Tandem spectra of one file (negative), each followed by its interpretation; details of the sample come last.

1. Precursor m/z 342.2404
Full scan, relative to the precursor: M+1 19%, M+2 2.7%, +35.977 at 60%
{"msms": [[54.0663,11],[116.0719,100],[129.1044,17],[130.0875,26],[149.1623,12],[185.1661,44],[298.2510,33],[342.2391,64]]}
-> C17H32N3O4-; most likely C17H33N3O4 as [M-H]-. No structure assigned. tR 117 s. Energy setting: 77.
Fragment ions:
  116.0719 C5H10NO2-
  129.1044 C6H13N2O-
  130.0875 C6H12NO2-
  185.1661 C10H21N2O-
  298.2510 C16H32N3O2- (CO2 lost)
  342.2391 C17H32N3O4- precursor

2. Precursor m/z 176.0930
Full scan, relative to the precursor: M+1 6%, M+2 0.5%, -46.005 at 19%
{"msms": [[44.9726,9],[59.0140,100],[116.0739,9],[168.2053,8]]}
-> Ion formula C7H14NO4-; adduct and structure open. tR 354 s. Energy setting: 77.
Fragment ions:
  59.0140 C2H3O2-

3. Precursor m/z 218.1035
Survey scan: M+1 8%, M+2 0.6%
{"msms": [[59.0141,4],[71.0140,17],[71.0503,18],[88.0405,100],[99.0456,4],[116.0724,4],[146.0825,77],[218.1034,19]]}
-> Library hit: pantothenic acid; C9H17NO5; [M-H]-; CC(C)(CO)C(O)C(=O)NCCC(=O)O. tR 381 s. Energy setting: 77.
Fragment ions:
  59.0141 C2H3O2- acetate or sugar cross-ring ion
  71.0140 C3H3O2-
  71.0503 C4H7O- (*C(C)(C)CO)
  88.0405 C3H6NO2-
  99.0456 C5H7O2-
  116.0724 C5H10NO2-
  146.0825 C6H12NO3- (*NC(=O)C(O)C(C)(C)CO)
  218.1034 C9H16NO5- precursor

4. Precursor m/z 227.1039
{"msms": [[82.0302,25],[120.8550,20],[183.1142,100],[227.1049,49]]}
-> C10H15N2O4-; most likely C10H16N2O4 as [M-H]-. No structure assigned. tR 300 s. Energy setting: 77.
Fragment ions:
  82.0302 C4H4NO-
  183.1142 C9H15N2O2- (CO2 lost)
  227.1049 C10H15N2O4- precursor

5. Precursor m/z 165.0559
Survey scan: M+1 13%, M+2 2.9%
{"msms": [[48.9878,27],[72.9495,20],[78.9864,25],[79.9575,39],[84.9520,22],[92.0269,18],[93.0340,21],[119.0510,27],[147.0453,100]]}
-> Ion formula C9H9O3-; adduct and structure open. tR 135 s. Energy setting: 77.
Fragment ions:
  92.0269 C6H4O-•
  93.0340 C6H5O- (C3H4O2 lost)
  119.0510 C8H7O- (CH2O2 lost)
  147.0453 C9H7O2- (H2O lost)

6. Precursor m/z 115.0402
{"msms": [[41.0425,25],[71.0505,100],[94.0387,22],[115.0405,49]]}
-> C5H7O3-; most likely C5H8O3 as [M-H]-. No structure assigned. tR 291 s. Energy setting: 77.
Ranked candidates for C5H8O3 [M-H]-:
  30% 3-Oxopentanoic acid, CCC(=O)CC(=O)O
  7% 4-hydroxypent-2-enoic acid, CC(O)C=CC(=O)O
  4% alpha-Ketoisovaleric acid, CC(C)C(=O)C(=O)O
  59% other
Fragment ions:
  71.0505 C4H7O- (CO2 lost)
  115.0405 C5H7O3- precursor

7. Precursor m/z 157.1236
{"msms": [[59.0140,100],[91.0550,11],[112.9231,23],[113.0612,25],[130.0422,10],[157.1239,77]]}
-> C9H17O2-; most likely C9H18O2 as [M-H]-. No structure assigned. tR 189 s. Energy setting: 77.
Fragment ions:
  59.0140 C2H3O2- (C7H14 lost)
  91.0550 C7H7- (C2H10O2 lost)
  113.0612 C6H9O2- (C3H8 lost)
  157.1239 C9H17O2- precursor

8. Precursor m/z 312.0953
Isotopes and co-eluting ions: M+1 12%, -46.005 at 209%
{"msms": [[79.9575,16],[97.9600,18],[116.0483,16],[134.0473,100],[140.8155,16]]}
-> Ion formula C11H14N5O6-; adduct and structure open. tR 148 s. Energy setting: 77.
Fragment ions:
  134.0473 C5H4N5-

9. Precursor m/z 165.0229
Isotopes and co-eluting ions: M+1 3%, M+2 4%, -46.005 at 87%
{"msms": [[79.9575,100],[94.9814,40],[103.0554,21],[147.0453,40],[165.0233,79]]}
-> Ion formula C5H9O4S-; adduct and structure open. tR 133 s. Energy setting: 77.
Fragment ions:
  94.9814 CH3O3S- (C4H6O lost)
  165.0233 C5H9O4S- precursor

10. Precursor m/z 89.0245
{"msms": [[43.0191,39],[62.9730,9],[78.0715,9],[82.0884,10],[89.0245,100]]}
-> Ion formula C3H5O3-; adduct and structure open. tR 332 s. Energy setting: 77.
Fragment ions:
  43.0191 C2H3O- (CH2O2 lost)
  89.0245 C3H5O3- precursor

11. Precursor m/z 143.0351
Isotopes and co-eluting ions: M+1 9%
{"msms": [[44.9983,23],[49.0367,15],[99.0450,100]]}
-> C6H7O4-; most likely C6H8O4 as [M-H]-. No structure assigned. tR 417 s. Energy setting: 77.
Ranked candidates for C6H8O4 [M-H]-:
  12% Dihydromuconic acid, O=C(O)CC=CCC(=O)O
  9% Lactide, CC1OC(=O)C(C)OC1=O
  8% 1,1-Cyclobutanedicarboxylic acid, O=C(O)C1(C(=O)O)CCC1
  7% 3-Methylglutaconic acid, CC(=CC(=O)O)CC(=O)O
  5% dimethylmaleic acid, CC(C(=O)O)=C(C)C(=O)O
  59% other
Fragment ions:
  44.9983 CHO2- (C5H6O2 lost)
  99.0450 C5H7O2- (CO2 lost)

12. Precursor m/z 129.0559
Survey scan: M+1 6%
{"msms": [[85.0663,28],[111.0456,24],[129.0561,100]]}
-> C6H9O3-; most likely C6H10O3 as [M-H]-. No structure assigned. tR 197 s. Energy setting: 77.
Fragment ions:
  85.0663 C5H9O- (CO2 lost)
  111.0456 C6H7O2- (H2O lost)
  129.0561 C6H9O3- precursor

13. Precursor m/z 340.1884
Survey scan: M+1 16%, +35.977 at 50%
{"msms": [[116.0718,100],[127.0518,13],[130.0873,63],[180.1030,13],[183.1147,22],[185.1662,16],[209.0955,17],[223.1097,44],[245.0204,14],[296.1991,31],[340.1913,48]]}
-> C16H26N3O5-; most likely C16H27N3O5 as [M-H]-. No structure assigned. tR 163 s. Energy setting: 77.
Fragment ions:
  116.0718 C5H10NO2-
  127.0518 C5H7N2O2-
  130.0873 C6H12NO2-
  180.1030 C10H14NO2-
  183.1147 C9H15N2O2-
  185.1662 C10H21N2O-
  209.0955 C13H11N3-•
  223.1097 C11H15N2O3-
  296.1991 C15H26N3O3- (CO2 lost)
  340.1913 C16H26N3O5- precursor

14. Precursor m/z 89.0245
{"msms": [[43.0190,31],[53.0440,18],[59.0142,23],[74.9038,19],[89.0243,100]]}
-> Ion formula C3H5O3-; adduct and structure open. tR 231 s. Energy setting: 77.
Fragment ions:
  43.0190 C2H3O- (CH2O2 lost)
  59.0142 C2H3O2- (CH2O lost)
  89.0243 C3H5O3- precursor

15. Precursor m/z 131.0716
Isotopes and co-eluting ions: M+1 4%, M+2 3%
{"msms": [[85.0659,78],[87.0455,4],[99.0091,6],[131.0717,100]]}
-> Ion formula C6H11O3-; adduct and structure open. tR 141 s. Energy setting: 77.
Fragment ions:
  85.0659 C5H9O- (CH2O2 lost)
  87.0455 C4H7O2- (C2H4O lost)
  131.0717 C6H11O3- precursor

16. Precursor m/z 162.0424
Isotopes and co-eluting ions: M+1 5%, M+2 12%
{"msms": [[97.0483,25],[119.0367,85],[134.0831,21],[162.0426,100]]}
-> C6H4N5O-; most likely C6H5N5O as [M-H]-. No structure assigned. tR 205 s. Energy setting: 77.
Ranked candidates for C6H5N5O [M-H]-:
  48% Pterin, Nc1nc(O)c2nccnc2n1
  7% 6-imino-1-methylpurin-2-one, CN1C(=N)C2=NC=NC2=NC1=O
  45% other
Fragment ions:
  119.0367 C5H3N4- (HNCO lost)
  162.0426 C6H4N5O- precursor

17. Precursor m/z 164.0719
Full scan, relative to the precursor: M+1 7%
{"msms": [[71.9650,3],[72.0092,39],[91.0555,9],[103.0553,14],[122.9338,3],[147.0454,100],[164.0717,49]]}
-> C9H11NO2, seen as [M-H]-; assigned to Phenylalanine, NC(Cc1ccccc1)C(=O)O. Class: Carboxylic acids and derivatives. tR 297 s. Energy setting: 77.
Ranked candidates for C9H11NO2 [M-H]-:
  97% Phenylalanine, NC(Cc1ccccc1)C(=O)O
  3% other
Fragment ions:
  72.0092 C2H2NO2- (C7H8 lost)
  91.0555 C7H7- (*Cc1ccccc1)
  103.0553 C8H7- (CH3NO2 lost)
  147.0454 C9H7O2- (NH3 lost)
  164.0717 C9H10NO2- precursor

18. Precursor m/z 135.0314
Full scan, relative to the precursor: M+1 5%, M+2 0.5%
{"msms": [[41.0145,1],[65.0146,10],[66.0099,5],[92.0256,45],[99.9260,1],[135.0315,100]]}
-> Ion formula C5H3N4O-; adduct and structure open. tR 167 s. Energy setting: 77.
Fragment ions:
  65.0146 C3HN2- (C2H2N2O lost)
  92.0256 C4H2N3- (HNCO lost)
  135.0315 C5H3N4O- precursor

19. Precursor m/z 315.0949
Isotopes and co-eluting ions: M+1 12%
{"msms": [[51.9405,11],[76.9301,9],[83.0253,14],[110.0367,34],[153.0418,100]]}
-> Ion formula C11H15N4O7-; adduct and structure open. tR 107 s. Energy setting: 77.
Fragment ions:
  83.0253 C3H3N2O-
  110.0367 C4H4N3O-
  153.0418 C5H5N4O2-

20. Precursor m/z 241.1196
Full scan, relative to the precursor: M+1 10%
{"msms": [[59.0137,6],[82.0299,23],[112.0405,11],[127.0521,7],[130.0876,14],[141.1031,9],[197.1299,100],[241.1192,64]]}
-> C11H17N2O4-; most likely C11H18N2O4 as [M-H]-. No structure assigned. Class: Carboxylic acids and derivatives. tR 228 s. Energy setting: 77.
Ranked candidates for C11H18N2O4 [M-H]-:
  41% Pyroglutamylleucine, CC(C)CC(NC(=O)C1CCC(=O)N1)C(=O)O
  28% PyroglutamylIsoleucine, CCC(C)C(NC(=O)C1CCC(=O)N1)C(=O)O
  5% 2-[(5-oxopyrrolidine-2-carbonyl)amino]hexanoic acid, CCCCC(NC(=O)C1CCC(=O)N1)C(=O)O
  26% other
Fragment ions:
  59.0137 C2H3O2-
  82.0299 C4H4NO-
  112.0405 C5H6NO2-
  127.0521 C5H7N2O2-
  130.0876 C6H12NO2-
  141.1031 C7H13N2O-
  197.1299 C10H17N2O2- (CO2 lost)
  241.1192 C11H17N2O4- precursor

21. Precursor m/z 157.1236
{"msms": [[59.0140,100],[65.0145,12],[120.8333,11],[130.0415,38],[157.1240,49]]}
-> C9H17O2-; most likely C9H18O2 as [M-H]-. No structure assigned. tR 233 s. Energy setting: 77.
Ranked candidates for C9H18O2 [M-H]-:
  10% 3,5,5-trimethyl-hexanoic acid, CC(CC(=O)O)CC(C)(C)C
  90% other
Fragment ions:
  59.0140 C2H3O2- (C7H14 lost)
  157.1240 C9H17O2- precursor

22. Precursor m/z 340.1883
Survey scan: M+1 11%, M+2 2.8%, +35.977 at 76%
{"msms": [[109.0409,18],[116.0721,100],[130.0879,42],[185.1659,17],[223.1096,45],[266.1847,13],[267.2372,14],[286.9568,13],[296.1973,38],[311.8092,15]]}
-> Ion formula C16H26N3O5-; adduct and structure open. tR 127 s. Energy setting: 77.
Fragment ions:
  109.0409 C5H5N2O-
  116.0721 C5H10NO2-
  130.0879 C6H12NO2-
  185.1659 C10H21N2O-
  223.1096 C11H15N2O3-
  296.1973 C15H26N3O3- (CO2 lost)

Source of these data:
Organism: Escherichia coli
Acquired on: Thermo Orbitrap Exploris 240
Treatment: untreated growth control
Time: 4 h
Strain: clinical isolate
Material: bacterial cell pellet
Title: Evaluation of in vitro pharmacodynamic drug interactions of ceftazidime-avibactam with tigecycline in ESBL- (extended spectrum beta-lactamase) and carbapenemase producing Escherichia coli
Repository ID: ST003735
